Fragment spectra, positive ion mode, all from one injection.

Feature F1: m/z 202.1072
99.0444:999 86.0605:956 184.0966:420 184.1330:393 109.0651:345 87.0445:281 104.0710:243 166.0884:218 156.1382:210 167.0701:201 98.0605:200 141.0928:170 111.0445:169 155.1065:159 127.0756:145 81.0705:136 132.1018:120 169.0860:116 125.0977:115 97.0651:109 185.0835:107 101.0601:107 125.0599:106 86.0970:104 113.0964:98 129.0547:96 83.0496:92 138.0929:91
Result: The ion is C9H16NO4+. May be an in-source fragment. Estimated probability 1.00. Eluted at 47 s.
Assigned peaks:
81.0705 C6H9+
83.0496 C5H7O+
86.0605 C4H8NO+
86.0970 C5H12N+
87.0445 C4H7O2+
97.0651 C6H9O+
98.0605 C5H8NO+
99.0444 C5H7O2+
101.0601 C5H9O2+
104.0710 C4H10NO2+ (C5H6O2 lost)
109.0651 C7H9O+ (C2H7NO3 lost)
111.0445 C6H7O2+ (C3H9NO2 lost)
113.0964 C7H13O+ (C2H3NO3 lost)
125.0599 C7H9O2+ (C2H7NO2 lost)
127.0756 C7H11O2+ (C2H5NO2 lost)
129.0547 C6H9O3+ (C3H7NO lost)
132.1018 C6H14NO2+ (C3H2O2 lost)
167.0701 C9H11O3+ (H2O + NH3 lost)
184.0966 C9H14NO3+ (H2O lost)

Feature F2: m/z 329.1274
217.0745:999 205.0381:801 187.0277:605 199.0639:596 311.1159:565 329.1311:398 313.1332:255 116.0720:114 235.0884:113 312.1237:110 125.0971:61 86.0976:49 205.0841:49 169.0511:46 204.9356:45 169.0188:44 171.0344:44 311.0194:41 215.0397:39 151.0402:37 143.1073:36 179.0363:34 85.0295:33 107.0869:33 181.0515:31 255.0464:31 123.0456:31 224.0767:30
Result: No confident match or formula. Eluted at 62 s.

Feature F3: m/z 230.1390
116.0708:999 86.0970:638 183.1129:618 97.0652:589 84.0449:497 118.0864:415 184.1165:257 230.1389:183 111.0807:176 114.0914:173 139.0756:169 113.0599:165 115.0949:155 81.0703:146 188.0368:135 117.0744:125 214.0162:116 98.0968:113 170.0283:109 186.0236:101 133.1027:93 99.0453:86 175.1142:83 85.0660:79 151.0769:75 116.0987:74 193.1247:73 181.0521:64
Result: The ion is C11H20NO4+. Estimated probability 0.97. Eluted at 65 s.
Assigned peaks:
81.0703 C6H9+
97.0652 C6H9O+
111.0807 C7H11O+
113.0599 C6H9O2+
139.0756 C8H11O2+ (C3H9NO2 lost)
230.1389 precursor

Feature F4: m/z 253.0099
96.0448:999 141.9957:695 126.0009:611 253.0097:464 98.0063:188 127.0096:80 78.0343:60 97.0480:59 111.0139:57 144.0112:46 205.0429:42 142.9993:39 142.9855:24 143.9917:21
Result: Tentative: Dipyrithione (C10H8N2O2S2, [M+H]+), [O-][n+]1ccccc1SSc1cccc[n+]1[O-], or a close isomer. (Organoheterocyclic compounds / Pyridines and derivatives). Eluted at 66 s.
Assigned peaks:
78.0343 C5H4N+
96.0448 C5H6NO+
126.0009 C5H4NOS+
141.9957 C5H4NO2S+
205.0429 C10H9N2OS+ (OS lost)
253.0097 precursor

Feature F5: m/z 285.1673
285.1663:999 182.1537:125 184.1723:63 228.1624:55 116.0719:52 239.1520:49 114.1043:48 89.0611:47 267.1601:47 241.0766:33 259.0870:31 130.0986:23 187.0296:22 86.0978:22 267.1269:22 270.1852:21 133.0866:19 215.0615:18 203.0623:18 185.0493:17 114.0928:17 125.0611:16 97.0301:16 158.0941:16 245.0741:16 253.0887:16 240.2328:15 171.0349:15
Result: Unknown. Eluted at 67 s.

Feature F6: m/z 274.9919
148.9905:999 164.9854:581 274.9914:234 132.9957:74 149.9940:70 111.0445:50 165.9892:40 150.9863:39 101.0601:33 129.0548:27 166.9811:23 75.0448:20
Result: The ion is C10H8N2NaO2S2+. Estimated probability 0.90. Eluted at 72 s.
Assigned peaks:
111.0445 C6H7O2+
148.9905 C5H4NNaOS+•
164.9854 C5H4NNaO2S+•
274.9914 precursor

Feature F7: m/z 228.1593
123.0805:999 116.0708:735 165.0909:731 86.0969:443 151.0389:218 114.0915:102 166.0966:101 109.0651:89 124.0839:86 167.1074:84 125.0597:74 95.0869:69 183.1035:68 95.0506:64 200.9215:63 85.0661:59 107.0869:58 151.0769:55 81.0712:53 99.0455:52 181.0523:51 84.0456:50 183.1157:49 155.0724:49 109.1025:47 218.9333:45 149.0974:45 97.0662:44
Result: The ion is C12H22NO3+. Estimated probability 1.00. Eluted at 79 s.
Assigned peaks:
109.0651 C7H9O+
125.0597 C7H9O2+
165.0909 C10H13O2+ (C2H9NO lost)
167.1074 C10H15O2+ (C2H7NO lost)

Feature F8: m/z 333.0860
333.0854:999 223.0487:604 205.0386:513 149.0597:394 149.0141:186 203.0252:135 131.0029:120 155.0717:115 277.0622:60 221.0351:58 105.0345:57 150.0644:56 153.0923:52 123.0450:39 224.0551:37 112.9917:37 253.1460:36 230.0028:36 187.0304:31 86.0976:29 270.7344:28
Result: Unknown. Eluted at 79 s.

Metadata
Species: Homo sapiens
Acquired on: Q Exactive
Preparation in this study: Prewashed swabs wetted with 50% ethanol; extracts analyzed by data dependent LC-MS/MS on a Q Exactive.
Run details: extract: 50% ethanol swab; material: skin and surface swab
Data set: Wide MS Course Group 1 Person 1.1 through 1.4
